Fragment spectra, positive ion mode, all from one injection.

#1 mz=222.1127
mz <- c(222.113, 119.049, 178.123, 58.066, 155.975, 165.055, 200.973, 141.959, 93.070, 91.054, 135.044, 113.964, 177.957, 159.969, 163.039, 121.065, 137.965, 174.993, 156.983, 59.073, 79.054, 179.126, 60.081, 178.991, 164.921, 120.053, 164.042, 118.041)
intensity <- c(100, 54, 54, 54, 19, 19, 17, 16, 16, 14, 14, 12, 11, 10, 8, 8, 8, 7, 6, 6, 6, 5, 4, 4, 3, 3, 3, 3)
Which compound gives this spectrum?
Composition C12H16NO3+; not identified further. RT 0.1 min.
Peak formulas, by exact mass: 58.066 = C3H8N+ | 60.081 = C3H10N+ | 79.054 = C6H7+ | 91.054 = C7H7+ | 93.070 = C7H9+ | 119.049 = C8H7O+ | 121.065 = C8H9O+ | 135.044 = C8H7O2+ (loss of C4H9NO) | 163.039 = C9H7O3+ (loss of C3H9N) | 165.055 = C9H9O3+ (loss of C3H7N) | 178.123 = C11H16NO+ (loss of CO2) | 222.113 = precursor

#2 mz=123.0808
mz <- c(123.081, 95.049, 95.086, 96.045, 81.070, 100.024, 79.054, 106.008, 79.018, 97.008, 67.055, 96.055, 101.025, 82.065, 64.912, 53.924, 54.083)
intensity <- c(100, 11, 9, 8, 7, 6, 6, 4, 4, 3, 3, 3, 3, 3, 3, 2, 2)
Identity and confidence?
Composition C8H11O+; not identified further. RT 0.2 min.
Candidates for C8H10O [M+H]+, with the chance of each: 6-methylbicyclo[3.1.0]hex-2-ene-3-carbaldehyde, CC1C2C=C(C=O)CC12 16% | 2-oxabicyclo[3.2.2]nona-3,6-diene, C1=CC2C=CC(CC2)O1 4% | cyclohepta-1,6-diene-1-carbaldehyde, O=CC1=CCCCC=C1 3% | none of these 77%
Peak formulas, by exact mass: 67.055 = C5H7+ (loss of C3H4O) | 79.018 = C5H3O+ (loss of C3H8) | 79.054 = C6H7+ (loss of C2H4O) | 81.070 = C6H9+ (loss of C2H2O) | 95.049 = C6H7O+ (loss of C2H4) | 95.086 = C7H11+ (loss of CO) | 123.081 = precursor

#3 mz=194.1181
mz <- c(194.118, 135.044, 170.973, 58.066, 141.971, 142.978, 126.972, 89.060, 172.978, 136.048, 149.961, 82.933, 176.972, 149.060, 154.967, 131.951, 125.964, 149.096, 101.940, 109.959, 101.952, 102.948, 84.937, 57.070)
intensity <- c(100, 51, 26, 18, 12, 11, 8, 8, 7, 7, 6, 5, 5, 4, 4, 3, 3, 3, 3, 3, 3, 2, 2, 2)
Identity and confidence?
Composition C11H16NO2+; not identified further. RT 0.4 min.
Candidates, with the chance of each: 4-[2-(methylamino)propyl]benzoic acid, CNC(C)Cc1ccc(C(=O)O)cc1 as [M+H]+ 6% | 3,4-Methylenedioxy-N-methylamphetamine (MDMA), CNC(C)Cc1ccc2c(c1)OCO2 as [M+H]+ 6% | (4-carboxyphenyl)methyl-trimethylazanium, C[N+](C)(C)Cc1ccc(C(=O)O)cc1 as [M]+ 5% | none of these 83%
Peak formulas, by exact mass: 57.070 = C4H9+ | 58.066 = C3H8N+ | 135.044 = C8H7O2+ (loss of C3H9N) | 149.060 = C9H9O2+ (loss of C2H7N) | 149.096 = C10H13O+ (loss of CH3NO) | 194.118 = precursor

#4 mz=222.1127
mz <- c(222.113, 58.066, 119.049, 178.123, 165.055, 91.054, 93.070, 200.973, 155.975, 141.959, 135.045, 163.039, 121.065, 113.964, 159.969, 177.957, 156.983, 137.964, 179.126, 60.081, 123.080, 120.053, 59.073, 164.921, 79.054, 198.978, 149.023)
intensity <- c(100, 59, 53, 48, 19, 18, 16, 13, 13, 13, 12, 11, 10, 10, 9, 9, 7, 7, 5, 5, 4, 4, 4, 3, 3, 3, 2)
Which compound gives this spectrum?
Composition C12H16NO3+; not identified further. RT 0.5 min.
Peak formulas, by exact mass: 58.066 = C3H8N+ | 60.081 = C3H10N+ | 79.054 = C6H7+ | 91.054 = C7H7+ | 93.070 = C7H9+ | 119.049 = C8H7O+ | 121.065 = C8H9O+ | 123.080 = C8H11O+ (loss of C4H5NO2) | 135.045 = C8H7O2+ (loss of C4H9NO) | 149.023 = C8H5O3+ (loss of C4H11N) | 163.039 = C9H7O3+ (loss of C3H9N) | 165.055 = C9H9O3+ (loss of C3H7N) | 178.123 = C11H16NO+ (loss of CO2) | 222.113 = precursor

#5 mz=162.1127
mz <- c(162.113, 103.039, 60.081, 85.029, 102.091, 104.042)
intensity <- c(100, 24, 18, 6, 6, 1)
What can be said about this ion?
Composition C7H16NO3+; not identified further. RT 0.7 min.
Peak formulas, by exact mass: 60.081 = C3H10N+ | 85.029 = C4H5O2+ (loss of C3H11NO) | 102.091 = C5H12NO+ (loss of C2H4O2) | 103.039 = C4H7O3+ (loss of C3H9N) | 162.113 = precursor

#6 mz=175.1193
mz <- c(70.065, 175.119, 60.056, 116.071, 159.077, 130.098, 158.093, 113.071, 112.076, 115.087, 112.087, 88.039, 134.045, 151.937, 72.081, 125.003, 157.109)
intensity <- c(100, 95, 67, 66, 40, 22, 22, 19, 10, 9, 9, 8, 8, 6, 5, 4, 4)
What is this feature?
Level 3: C6H14N4O2 | [M+H]+ | Arginine or isomer | N=C(N)NCCCC(N)C(=O)O. Belongs to Organic acids and derivatives > Carboxylic acids and derivatives. RT 0.8 min.
Peak formulas, by exact mass: 70.065 = C4H8N+ | 72.081 = C4H10N+ | 112.087 = C5H10N3+ (loss of CH5NO2) | 113.071 = C5H9N2O+ (loss of CH6N2O) | 115.087 = C5H11N2O+ (loss of CH4N2O) | 116.071 = C5H10NO2+ (loss of CH5N3) | 130.098 = C5H12N3O+ (loss of CH3NO) | 157.109 = C6H13N4O+ (loss of H2O) | 158.093 = C6H12N3O2+ (loss of NH3) | 175.119 = precursor

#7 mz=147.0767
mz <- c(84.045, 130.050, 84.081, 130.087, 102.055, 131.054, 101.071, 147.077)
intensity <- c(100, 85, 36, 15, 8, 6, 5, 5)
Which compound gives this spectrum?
Level 2: Glutamine | C5H10N2O3 | [M+H]+ | NC(=O)CCC(N)C(=O)O. Belongs to Carboxylic acids and derivatives. RT 0.8 min.
Peak formulas, by exact mass: 84.045 = C4H6NO+ (loss of CH5NO2) | 101.071 = C4H9N2O+ (loss of CH2O2) | 102.055 = C4H8NO2+ (loss of CH3NO) | 130.050 = C5H8NO3+ (loss of NH3) | 147.077 = precursor

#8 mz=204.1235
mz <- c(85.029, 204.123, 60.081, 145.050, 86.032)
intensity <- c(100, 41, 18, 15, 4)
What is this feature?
C9H18NO4, seen as [M]+. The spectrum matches Acetylcarnitine, CC(=O)OC(CC(=O)O)C[N+](C)(C)C (MSI level 2). Lipid shorthand: CAR 2:0. Isomers are not excluded. Compound class: Fatty Acyls. RT 0.9 min.
Peak formulas, by exact mass: 60.081 = C3H10N+ protonated trimethylamine | 85.029 = C4H5O2+ acylcarnitine marker | 145.050 = C6H9O4+ from *CC(CC(=O)O)OC(C)=O | 204.123 = precursor

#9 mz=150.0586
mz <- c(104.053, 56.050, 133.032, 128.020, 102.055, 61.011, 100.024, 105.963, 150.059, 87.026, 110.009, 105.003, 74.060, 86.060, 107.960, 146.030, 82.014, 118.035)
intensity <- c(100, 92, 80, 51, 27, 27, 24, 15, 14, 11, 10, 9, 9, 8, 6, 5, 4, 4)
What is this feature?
Tentative: Methionine (C5H11NO2S, [M+H]+), CSCCC(N)C(=O)O, or a close isomer. Compound class: Organic acids and derivatives > Carboxylic acids and derivatives. RT 0.9 min.
Peak formulas, by exact mass: 56.050 = C3H6N+ (loss of C2H6O2S) | 61.011 = C2H5S+ (loss of C3H7NO2) | 74.060 = C3H8NO+ (loss of C2H4OS) | 87.026 = C4H7S+ (loss of CH5NO2) | 102.055 = C4H8NO2+ (loss of CH4S) | 104.053 = C4H10NS+ (loss of CH2O2) | 133.032 = C5H9O2S+ (loss of NH3) | 150.059 = precursor

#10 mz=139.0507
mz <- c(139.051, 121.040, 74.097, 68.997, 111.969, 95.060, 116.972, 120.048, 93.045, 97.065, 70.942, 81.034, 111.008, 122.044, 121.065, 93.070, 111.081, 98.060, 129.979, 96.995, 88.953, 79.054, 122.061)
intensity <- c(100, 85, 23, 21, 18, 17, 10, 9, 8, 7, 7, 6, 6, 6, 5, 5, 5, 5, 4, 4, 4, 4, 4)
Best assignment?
Likely formula C6H6N2O2 ([M+H]+, ion C6H7N2O2+). RT 1.0 min.
Candidates for C6H6N2O2 [M+H]+, with the chance of each: Urocanic acid, O=C(O)C=Cc1cnc[nH]1 27% | 2-methanimidoyl-1H-pyrrole-3-carboxylic acid, N=Cc1[nH]ccc1C(=O)O 4% | none of these 69%
Peak formulas, by exact mass: 68.997 = C3HO2+ (loss of C3H6N2) | 81.034 = C5H5O+ (loss of CH2N2O) | 93.045 = C5H5N2+ (loss of CH2O2) | 95.060 = C5H7N2+ (loss of CO2) | 121.040 = C6H5N2O+ (loss of H2O) | 139.051 = precursor

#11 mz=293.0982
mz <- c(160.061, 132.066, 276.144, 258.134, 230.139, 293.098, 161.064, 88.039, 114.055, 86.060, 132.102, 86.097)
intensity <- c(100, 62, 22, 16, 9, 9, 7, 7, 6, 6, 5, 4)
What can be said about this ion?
EDTA, C10H16N2O8, [M+H]+, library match (level 2). SMILES O=C(O)CN(CCN(CC(=O)O)CC(=O)O)CC(=O)O Regioisomers cannot be ruled out by MS2. Belongs to Organic acids and derivatives / Carboxylic acids and derivatives. RT 1.1 min.
Peak formulas, by exact mass: 86.060 = C4H8NO+ | 88.039 = C3H6NO2+ | 114.055 = C5H8NO2+ | 132.066 = C5H10NO3+ | 132.102 = C6H14NO2+ | 160.061 = C6H10NO4+ from *CCN(CC(=O)O)CC(=O)O | 293.098 = precursor

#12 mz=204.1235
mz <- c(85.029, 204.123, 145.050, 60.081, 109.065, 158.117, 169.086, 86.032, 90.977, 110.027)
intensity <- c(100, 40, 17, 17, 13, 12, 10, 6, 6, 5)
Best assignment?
Composition C9H18NO4+; not identified further. RT 1.1 min.
Peak formulas, by exact mass: 60.081 = C3H10N+ | 85.029 = C4H5O2+ | 109.065 = C7H9O+ (loss of C2H9NO3) | 145.050 = C6H9O4+ (loss of C3H9N) | 158.117 = C8H16NO2+ (loss of CH2O2) | 169.086 = C9H13O3+ (loss of H2O + NH3) | 204.123 = precursor

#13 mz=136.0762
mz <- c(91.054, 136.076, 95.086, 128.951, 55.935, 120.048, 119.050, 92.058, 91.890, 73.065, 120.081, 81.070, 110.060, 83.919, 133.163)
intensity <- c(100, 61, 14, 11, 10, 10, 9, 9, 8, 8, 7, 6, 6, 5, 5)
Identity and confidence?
Composition C8H10NO+; not identified further. Class: Benzene and substituted derivatives. Possibly formed in the source. RT 1.1 min.
Peak formulas, by exact mass: 81.070 = C6H9+ (loss of C2HNO) | 91.054 = C7H7+ (loss of CH3NO) | 110.060 = C6H8NO+ (loss of C2H2) | 119.050 = C8H7O+ (loss of NH3) | 136.076 = precursor

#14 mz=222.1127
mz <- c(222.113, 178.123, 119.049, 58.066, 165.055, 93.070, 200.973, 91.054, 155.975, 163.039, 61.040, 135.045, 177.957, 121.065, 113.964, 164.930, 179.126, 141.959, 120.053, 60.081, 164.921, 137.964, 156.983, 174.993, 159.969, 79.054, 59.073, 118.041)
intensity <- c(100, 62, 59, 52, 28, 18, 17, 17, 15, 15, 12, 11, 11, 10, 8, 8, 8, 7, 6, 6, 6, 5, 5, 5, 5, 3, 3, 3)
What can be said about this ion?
Composition C12H16NO3+; not identified further. RT 1.1 min.
Peak formulas, by exact mass: 58.066 = C3H8N+ | 60.081 = C3H10N+ | 79.054 = C6H7+ | 91.054 = C7H7+ | 93.070 = C7H9+ | 119.049 = C8H7O+ | 121.065 = C8H9O+ | 135.045 = C8H7O2+ (loss of C4H9NO) | 163.039 = C9H7O3+ (loss of C3H9N) | 165.055 = C9H9O3+ (loss of C3H7N) | 178.123 = C11H16NO+ (loss of CO2) | 222.113 = precursor

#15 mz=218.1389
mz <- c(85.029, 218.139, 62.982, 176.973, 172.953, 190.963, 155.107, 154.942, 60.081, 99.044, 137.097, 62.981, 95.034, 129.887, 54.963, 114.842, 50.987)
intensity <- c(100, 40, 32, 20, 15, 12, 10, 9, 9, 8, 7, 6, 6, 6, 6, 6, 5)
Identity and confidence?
Composition C10H20NO4+; not identified further. RT 1.2 min.
Peak formulas, by exact mass: 60.081 = C3H10N+ | 85.029 = C4H5O2+ | 95.034 = C2H7O4+ | 99.044 = C5H7O2+ | 137.097 = C9H13O+ (loss of CH7NO3) | 155.107 = C9H15O2+ (loss of CH5NO2) | 218.139 = precursor

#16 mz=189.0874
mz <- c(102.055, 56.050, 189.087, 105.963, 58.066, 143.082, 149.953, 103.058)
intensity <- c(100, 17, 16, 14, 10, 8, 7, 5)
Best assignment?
Composition C7H13N2O4+; not identified further. Class: Carboxylic acids and derivatives. Possibly formed in the source. RT 1.2 min.
Peak formulas, by exact mass: 56.050 = C3H6N+ | 58.066 = C3H8N+ | 102.055 = C4H8NO2+ (loss of C3H5NO2) | 143.082 = C6H11N2O2+ (loss of CH2O2) | 189.087 = precursor

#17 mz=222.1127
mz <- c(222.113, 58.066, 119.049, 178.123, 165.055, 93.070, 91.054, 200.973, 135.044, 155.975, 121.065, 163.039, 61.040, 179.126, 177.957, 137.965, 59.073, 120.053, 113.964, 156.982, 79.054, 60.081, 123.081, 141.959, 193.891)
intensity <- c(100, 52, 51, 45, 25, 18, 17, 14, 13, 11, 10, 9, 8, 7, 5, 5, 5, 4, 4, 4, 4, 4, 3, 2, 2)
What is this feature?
Composition C12H16NO3+; not identified further. RT 1.3 min.
Peak formulas, by exact mass: 58.066 = C3H8N+ | 60.081 = C3H10N+ | 79.054 = C6H7+ | 91.054 = C7H7+ | 93.070 = C7H9+ | 119.049 = C8H7O+ | 121.065 = C8H9O+ | 123.081 = C8H11O+ (loss of C4H5NO2) | 135.044 = C8H7O2+ (loss of C4H9NO) | 163.039 = C9H7O3+ (loss of C3H9N) | 165.055 = C9H9O3+ (loss of C3H7N) | 178.123 = C11H16NO+ (loss of CO2) | 222.113 = precursor

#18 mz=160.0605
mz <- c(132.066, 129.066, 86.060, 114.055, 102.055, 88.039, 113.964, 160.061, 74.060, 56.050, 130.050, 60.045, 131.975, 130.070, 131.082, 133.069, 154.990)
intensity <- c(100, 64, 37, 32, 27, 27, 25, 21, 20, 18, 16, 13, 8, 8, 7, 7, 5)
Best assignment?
Composition C6H10NO4+; not identified further. Possibly formed in the source. RT 1.4 min.
Peak formulas, by exact mass: 56.050 = C3H6N+ | 60.045 = C2H6NO+ | 74.060 = C3H8NO+ (loss of C3H2O3) | 86.060 = C4H8NO+ (loss of C2H2O3) | 88.039 = C3H6NO2+ (loss of C3H4O2) | 102.055 = C4H8NO2+ (loss of C2H2O2) | 114.055 = C5H8NO2+ (loss of CH2O2) | 130.050 = C5H8NO3+ (loss of CH2O) | 132.066 = C5H10NO3+ (loss of CO) | 160.061 = precursor

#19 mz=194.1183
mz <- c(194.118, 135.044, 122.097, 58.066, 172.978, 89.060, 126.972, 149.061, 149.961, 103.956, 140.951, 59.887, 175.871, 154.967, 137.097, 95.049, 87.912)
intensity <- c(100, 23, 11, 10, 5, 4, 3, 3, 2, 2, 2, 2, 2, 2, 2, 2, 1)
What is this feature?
Composition C11H16NO2+; not identified further. RT 1.4 min.
Peak formulas, by exact mass: 58.066 = C3H8N+ | 95.049 = C6H7O+ (loss of C5H9NO) | 122.097 = C8H12N+ (loss of C3H4O2) | 135.044 = C8H7O2+ (loss of C3H9N) | 137.097 = C9H13O+ (loss of C2H3NO) | 149.061 = C9H9O2+ (loss of C2H7N) | 194.118 = precursor

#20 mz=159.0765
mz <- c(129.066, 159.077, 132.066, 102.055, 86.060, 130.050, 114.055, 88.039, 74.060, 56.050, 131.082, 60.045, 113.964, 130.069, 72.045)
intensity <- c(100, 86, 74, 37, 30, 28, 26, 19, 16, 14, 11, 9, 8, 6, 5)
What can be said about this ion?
Composition C6H11N2O3+; not identified further. Class: Carboxylic acids and derivatives. RT 1.5 min.
Candidates for C6H10N2O3 [M+H]+, with the chance of each: 2-[cyanomethyl(2-hydroxyethyl)amino]acetic acid, N#CCN(CCO)CC(=O)O 20% | none of these 80%
Peak formulas, by exact mass: 56.050 = C3H6N+ | 60.045 = C2H6NO+ (loss of C4H5NO2) | 72.045 = C3H6NO+ (loss of C3H5NO2) | 74.060 = C3H8NO+ (loss of C3H3NO2) | 86.060 = C4H8NO+ (loss of C2H3NO2) | 88.039 = C3H6NO2+ (loss of C3H5NO) | 102.055 = C4H8NO2+ (loss of C2H3NO) | 114.055 = C5H8NO2+ (loss of CH3NO) | 129.066 = C5H9N2O2+ (loss of CH2O) | 130.050 = C5H8NO3+ (loss of CH3N) | 131.082 = C5H11N2O2+ (loss of CO) | 132.066 = C5H10NO3+ (loss of HCN) | 159.077 = precursor

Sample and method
Organism or sample type: Rattus norvegicus
Mass spectrometer: Q Exactive
Sex: male
Study: Nicotine Feeding Response Metabolomics
